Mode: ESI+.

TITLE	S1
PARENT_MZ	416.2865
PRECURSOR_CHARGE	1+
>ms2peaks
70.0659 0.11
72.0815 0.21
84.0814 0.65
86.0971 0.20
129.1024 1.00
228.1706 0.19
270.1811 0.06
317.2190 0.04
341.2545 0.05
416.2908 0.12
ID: Fragments: 129.1024 C6H13N2O+, 84.0814 C5H10N+, 72.0815 C4H10N+. Likely formula C19H37N5O5 ([M+H]+, ion C19H38N5O5+). Class: Carboxylic acids and derivatives. Energy setting: 27.5.
Candidates for C19H37N5O5 [M+H]+, with the chance of each: 19% CC(NC(=O)C(NC(=O)C(NC(=O)C(N)CCCCN)C(C)C)C(C)C)C(=O)O (in silico); 81% something else

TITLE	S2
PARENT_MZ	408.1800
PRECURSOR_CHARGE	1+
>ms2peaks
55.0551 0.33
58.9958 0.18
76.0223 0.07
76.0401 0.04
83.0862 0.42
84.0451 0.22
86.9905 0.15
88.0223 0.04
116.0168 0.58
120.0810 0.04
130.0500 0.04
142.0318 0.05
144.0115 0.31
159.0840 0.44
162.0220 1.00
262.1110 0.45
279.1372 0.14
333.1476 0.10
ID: Peaks explained: 262.1110 C11H20NO4S+, 162.0220 C5H8NO3S+, 159.0840 C8H15OS+, 116.0168 C4H6NOS+, 83.0862 C6H11+, 55.0551 C4H7+. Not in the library, but it fragments like S-hexyl-glutathione (CCCCCCSCC(NC(=O)CCC(N)C(=O)O)C(=O)NCC(=O)O) offset by +15.9949 = +O. So [M+H]+ of C16H29N3O7S. The formula is firmer than the structure. Energy setting: 27.5.

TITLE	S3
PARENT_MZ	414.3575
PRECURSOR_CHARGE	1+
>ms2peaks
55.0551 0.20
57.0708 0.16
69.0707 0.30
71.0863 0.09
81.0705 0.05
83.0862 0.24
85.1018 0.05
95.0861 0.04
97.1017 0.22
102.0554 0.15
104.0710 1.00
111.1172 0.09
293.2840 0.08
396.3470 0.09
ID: Fragment formulas: 104.0710 C4H10NO2+, 83.0862 C6H11+, 69.0707 C5H9+. Ion formula C24H48NO4+; adduct and structure open. Class: Carboxylic acids and derivatives. Energy setting: 27.5.

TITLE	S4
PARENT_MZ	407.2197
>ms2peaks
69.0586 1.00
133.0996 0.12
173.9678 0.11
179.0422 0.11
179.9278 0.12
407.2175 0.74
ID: No confident match or formula. Energy setting: 27.5.

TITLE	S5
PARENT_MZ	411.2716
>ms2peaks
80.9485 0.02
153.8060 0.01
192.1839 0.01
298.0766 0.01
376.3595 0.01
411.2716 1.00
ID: No annotation. Energy setting: 27.5.

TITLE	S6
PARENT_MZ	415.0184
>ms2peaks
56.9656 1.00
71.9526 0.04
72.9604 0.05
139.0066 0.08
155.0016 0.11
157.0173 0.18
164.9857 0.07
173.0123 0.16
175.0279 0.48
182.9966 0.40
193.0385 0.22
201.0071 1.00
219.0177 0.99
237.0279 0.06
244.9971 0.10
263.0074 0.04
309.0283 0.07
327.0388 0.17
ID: No confident match or formula. Energy setting: 27.5.

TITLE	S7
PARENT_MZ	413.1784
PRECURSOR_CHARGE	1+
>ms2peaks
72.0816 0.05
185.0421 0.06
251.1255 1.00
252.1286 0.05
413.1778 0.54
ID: Peaks explained: 251.1255 C12H20NaO4+, 185.0421 C6H10NaO5+. Likely formula C18H30O9 ([M+Na]+, ion C18H30NaO9+). Class: Fatty Acyls. Energy setting: 27.5.

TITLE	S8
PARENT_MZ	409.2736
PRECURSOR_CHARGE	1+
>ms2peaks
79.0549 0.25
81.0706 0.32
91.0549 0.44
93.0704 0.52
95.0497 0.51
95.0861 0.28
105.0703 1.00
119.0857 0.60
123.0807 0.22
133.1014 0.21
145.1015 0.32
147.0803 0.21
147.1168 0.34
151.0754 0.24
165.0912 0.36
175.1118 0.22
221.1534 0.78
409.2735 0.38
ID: Assigned ions: 221.1534 C14H21O2+, 119.0857 C9H11+, 105.0703 C8H9+, 95.0497 C6H7O+, 93.0704 C7H9+, 91.0549 C7H7+. Ion formula C27H37O3+; adduct and structure open. Energy setting: 27.5.

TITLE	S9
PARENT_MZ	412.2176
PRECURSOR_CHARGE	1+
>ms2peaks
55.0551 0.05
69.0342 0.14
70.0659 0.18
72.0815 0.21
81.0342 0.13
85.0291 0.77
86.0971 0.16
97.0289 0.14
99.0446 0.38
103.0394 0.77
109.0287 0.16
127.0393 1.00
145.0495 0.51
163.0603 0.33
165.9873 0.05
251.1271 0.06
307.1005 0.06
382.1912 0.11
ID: Fragments: 145.0495 C6H9O4+, 127.0393 C6H7O3+, 103.0394 C4H7O3+, 85.0291 C4H5O2+. Ion formula C17H34NO10+; adduct and structure open. Class: Saccharolipids. Energy setting: 27.5.

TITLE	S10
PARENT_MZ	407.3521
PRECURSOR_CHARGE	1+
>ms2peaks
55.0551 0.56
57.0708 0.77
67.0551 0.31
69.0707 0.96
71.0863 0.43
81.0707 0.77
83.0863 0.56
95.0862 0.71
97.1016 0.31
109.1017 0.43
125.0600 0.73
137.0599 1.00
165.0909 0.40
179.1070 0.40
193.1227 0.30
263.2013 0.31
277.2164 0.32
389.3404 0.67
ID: Peaks explained: 137.0599 C8H9O2+, 81.0707 C6H9+, 69.0707 C5H9+, 57.0708 C4H9+. Ion formula C26H47O3+; adduct and structure open. Energy setting: 27.5.

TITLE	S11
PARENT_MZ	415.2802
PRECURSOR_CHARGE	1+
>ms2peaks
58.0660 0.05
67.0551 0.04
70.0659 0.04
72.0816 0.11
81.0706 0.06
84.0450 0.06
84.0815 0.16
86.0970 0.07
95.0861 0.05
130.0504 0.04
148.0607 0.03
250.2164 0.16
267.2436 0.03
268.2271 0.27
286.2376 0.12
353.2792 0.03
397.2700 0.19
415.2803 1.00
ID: Assigned ions: 397.2700 C21H37N2O5+, 268.2271 C16H30NO2+. Ion formula probably C21H39N2O6+. Energy setting: 27.5.

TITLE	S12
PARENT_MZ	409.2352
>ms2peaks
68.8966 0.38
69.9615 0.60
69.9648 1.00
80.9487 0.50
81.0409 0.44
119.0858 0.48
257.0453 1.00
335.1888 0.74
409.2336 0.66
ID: No confident match or formula. Energy setting: 27.5.

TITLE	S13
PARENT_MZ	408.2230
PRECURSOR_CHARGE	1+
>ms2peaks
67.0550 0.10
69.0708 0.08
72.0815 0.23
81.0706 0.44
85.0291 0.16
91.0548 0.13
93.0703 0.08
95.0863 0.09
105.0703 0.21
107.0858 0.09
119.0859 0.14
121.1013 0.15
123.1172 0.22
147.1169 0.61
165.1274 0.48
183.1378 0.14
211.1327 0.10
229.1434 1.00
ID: Main product ions: 229.1434 C12H21O4+, 147.1169 C11H15+. Ion formula C18H34NO9+; adduct and structure open. Energy setting: 27.5.

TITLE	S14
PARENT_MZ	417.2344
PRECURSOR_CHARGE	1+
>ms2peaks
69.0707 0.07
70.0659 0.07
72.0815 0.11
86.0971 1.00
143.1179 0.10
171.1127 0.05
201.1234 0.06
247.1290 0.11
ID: Main product ions: 247.1290 C10H19N2O5+, 86.0971 C5H12N+, 72.0815 C4H10N+. Likely formula C18H32N4O7 ([M+H]+, ion C18H33N4O7+). Class: Polypeptides. Energy setting: 27.5.

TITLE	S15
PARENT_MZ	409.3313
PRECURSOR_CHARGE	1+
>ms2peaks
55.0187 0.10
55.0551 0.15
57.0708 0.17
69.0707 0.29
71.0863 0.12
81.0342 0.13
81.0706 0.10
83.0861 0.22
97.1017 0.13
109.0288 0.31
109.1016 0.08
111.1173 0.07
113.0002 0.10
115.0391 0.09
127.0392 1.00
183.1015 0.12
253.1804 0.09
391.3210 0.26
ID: Peaks explained: 391.3210 C25H43O3+, 127.0392 C6H7O3+, 109.0288 C6H5O2+, 69.0707 C5H9+. Ion formula C25H45O4+; adduct and structure open. Energy setting: 27.5.

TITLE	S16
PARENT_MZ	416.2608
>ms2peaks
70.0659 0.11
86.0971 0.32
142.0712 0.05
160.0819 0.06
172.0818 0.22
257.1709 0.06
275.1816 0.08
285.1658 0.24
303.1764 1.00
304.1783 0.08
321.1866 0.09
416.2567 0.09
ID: Unknown. Energy setting: 27.5.

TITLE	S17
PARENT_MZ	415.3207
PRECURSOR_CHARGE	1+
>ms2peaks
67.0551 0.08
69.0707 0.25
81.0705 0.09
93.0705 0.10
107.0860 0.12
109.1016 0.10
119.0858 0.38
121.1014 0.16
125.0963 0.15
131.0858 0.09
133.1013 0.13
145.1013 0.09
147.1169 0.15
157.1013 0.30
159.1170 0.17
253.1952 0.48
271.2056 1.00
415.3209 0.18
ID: Peaks explained: 271.2056 C19H27O+, 253.1952 C19H25+, 119.0858 C9H11+. [M+H]+, C27H42O3, CC1CCC2(OC1)OC1CC3C4CC=C5CC(O)CCC5(C)C4CCC3(C)C1C2C, diosgenin [level 2] Regioisomers cannot be ruled out by MS2. Belongs to Lipids and lipid-like molecules > Prenol lipids. Energy setting: 27.5.

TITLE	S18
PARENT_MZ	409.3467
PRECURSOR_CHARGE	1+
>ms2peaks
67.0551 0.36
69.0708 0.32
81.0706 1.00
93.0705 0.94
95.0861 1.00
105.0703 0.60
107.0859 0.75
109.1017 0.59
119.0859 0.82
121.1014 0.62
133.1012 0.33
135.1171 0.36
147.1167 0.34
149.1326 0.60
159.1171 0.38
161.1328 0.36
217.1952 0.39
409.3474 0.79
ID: Main product ions: 95.0861 C7H11+, 81.0706 C6H9+. Ion formula C29H45O+; adduct and structure open. Energy setting: 27.5.

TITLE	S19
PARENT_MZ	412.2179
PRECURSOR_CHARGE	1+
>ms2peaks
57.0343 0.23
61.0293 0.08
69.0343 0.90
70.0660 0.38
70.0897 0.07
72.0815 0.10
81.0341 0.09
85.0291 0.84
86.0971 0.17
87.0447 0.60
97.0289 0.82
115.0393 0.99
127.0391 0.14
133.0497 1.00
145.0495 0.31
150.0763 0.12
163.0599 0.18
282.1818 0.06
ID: Fragments: 133.0497 C5H9O4+, 115.0393 C5H7O3+, 69.0343 C4H5O+. Ion formula C17H34NO10+; adduct and structure open. Class: Fatty Acyls. Energy setting: 27.5.

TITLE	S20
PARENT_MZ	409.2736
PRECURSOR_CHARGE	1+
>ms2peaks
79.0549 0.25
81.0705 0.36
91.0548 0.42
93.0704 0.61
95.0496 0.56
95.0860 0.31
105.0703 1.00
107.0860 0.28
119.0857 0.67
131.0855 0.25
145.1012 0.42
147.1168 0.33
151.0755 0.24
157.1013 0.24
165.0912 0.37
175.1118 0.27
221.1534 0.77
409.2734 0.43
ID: Main product ions: 221.1534 C14H21O2+, 105.0703 C8H9+. Ion formula C27H37O3+; adduct and structure open. Energy setting: 27.5.

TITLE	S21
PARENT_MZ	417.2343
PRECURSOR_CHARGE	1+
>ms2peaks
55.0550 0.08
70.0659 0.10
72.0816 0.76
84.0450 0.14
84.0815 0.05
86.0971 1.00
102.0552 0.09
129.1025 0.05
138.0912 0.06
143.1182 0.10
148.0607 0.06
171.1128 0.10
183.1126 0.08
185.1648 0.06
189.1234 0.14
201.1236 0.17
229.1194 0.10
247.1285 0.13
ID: Peaks explained: 201.1236 C9H17N2O3+, 189.1234 C8H17N2O3+, 86.0971 C5H12N+, 72.0816 C4H10N+. Likely formula C18H32N4O7 ([M+H]+, ion C18H33N4O7+). Class: Polypeptides. Energy setting: 27.5.

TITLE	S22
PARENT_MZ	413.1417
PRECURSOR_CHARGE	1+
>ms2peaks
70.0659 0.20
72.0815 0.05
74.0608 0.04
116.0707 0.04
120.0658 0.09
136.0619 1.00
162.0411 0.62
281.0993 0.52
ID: Characteristic ions: 136.0619 protonated adenine. C15H20N6O8, [M+H]+: N6-Threonylcarbamoyladenosine or an isomer (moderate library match). CC(O)C(NC(=O)Nc1ncnc2c1ncn2C1OC(CO)C(O)C1O)C(=O)O. Belongs to Nucleosides, nucleotides, and analogues / Purine nucleosides. Energy setting: 27.5.

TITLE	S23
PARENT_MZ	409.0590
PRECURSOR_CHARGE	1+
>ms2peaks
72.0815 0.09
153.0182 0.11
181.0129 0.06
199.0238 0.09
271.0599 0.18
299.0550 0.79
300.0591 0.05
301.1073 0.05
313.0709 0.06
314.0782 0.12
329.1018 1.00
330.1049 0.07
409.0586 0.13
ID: Fragments: 329.1018 C18H17O6+, 299.0550 C16H11O6+. Likely formula C18H16O9S ([M+H]+, ion C18H17O9S+). Energy setting: 27.5.
Candidates for C18H16O9S [M+H]+, with the chance of each: 9% COc1cc(OC)c2c(=O)cc(-c3ccccc3OS(=O)(=O)O)oc2c1OC (in silico); 3% COc1cc2oc(-c3ccccc3OS(=O)(=O)O)cc(=O)c2c(OC)c1OC (in silico); 88% something else

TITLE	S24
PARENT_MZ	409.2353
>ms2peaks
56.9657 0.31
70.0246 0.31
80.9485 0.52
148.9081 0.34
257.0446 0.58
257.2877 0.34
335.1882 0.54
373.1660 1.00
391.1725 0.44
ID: Unassigned. Energy setting: 27.5.

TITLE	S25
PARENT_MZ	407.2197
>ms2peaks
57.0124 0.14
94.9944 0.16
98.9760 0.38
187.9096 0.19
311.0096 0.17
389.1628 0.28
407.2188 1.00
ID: No annotation. Energy setting: 27.5.

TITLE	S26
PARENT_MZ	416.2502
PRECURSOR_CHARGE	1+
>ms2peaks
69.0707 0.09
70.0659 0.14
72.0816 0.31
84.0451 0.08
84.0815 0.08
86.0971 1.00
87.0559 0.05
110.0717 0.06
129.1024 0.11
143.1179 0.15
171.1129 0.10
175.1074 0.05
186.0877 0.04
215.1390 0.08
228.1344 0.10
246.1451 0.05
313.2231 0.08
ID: Peaks explained: 143.1179 C7H15N2O+, 86.0971 C5H12N+, 72.0816 C4H10N+, 70.0659 C4H8N+. Likely formula C18H33N5O6 ([M+H]+, ion C18H34N5O6+). Energy setting: 27.5.

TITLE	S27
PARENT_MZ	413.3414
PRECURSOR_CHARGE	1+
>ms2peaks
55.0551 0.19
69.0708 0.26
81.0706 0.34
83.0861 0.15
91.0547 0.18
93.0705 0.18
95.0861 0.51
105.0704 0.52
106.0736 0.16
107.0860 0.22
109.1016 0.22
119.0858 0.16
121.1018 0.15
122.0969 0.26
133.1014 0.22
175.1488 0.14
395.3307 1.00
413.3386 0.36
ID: Fragments: 395.3307 C28H43O+, 105.0704 C8H9+, 95.0861 C7H11+, 81.0706 C6H9+. Ion formula C28H45O2+; adduct and structure open. Energy setting: 27.5.
Candidates for C28H44O2 [M+H]+, with the chance of each: 11% 1alpha-hydroxyvitamin D2, C=C1C(=CC=C2CCCC3(C)C2CCC3C(C)C=CC(C)C(C)C)CC(O)CC1O; 5% 3beta-hydroxyergosta-8,24(28)-dien-7-one, C=C(CCC(C)C1CCC2C3=C(CCC21C)C1(C)CCC(O)CC1CC3=O)C(C)C; 84% something else

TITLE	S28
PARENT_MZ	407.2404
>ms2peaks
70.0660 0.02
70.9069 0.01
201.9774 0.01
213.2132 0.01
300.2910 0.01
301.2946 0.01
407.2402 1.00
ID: No annotation. Energy setting: 27.5.

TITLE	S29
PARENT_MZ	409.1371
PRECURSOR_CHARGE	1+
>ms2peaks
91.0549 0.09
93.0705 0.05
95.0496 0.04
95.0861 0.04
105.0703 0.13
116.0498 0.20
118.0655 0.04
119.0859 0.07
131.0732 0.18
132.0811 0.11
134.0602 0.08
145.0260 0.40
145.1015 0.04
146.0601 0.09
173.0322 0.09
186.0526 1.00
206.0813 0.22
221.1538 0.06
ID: Fragments: 186.0526 C9H7F3N+, 145.0260 C7H4F3+. Level 3: C20H19F3N2O4 | [M+H]+ | Trifloxystrobin or isomer | CON=C(C(=O)OC)c1ccccc1CON=C(C)c1cccc(C(F)(F)F)c1. Class: Benzene and substituted derivatives. Energy setting: 27.5.
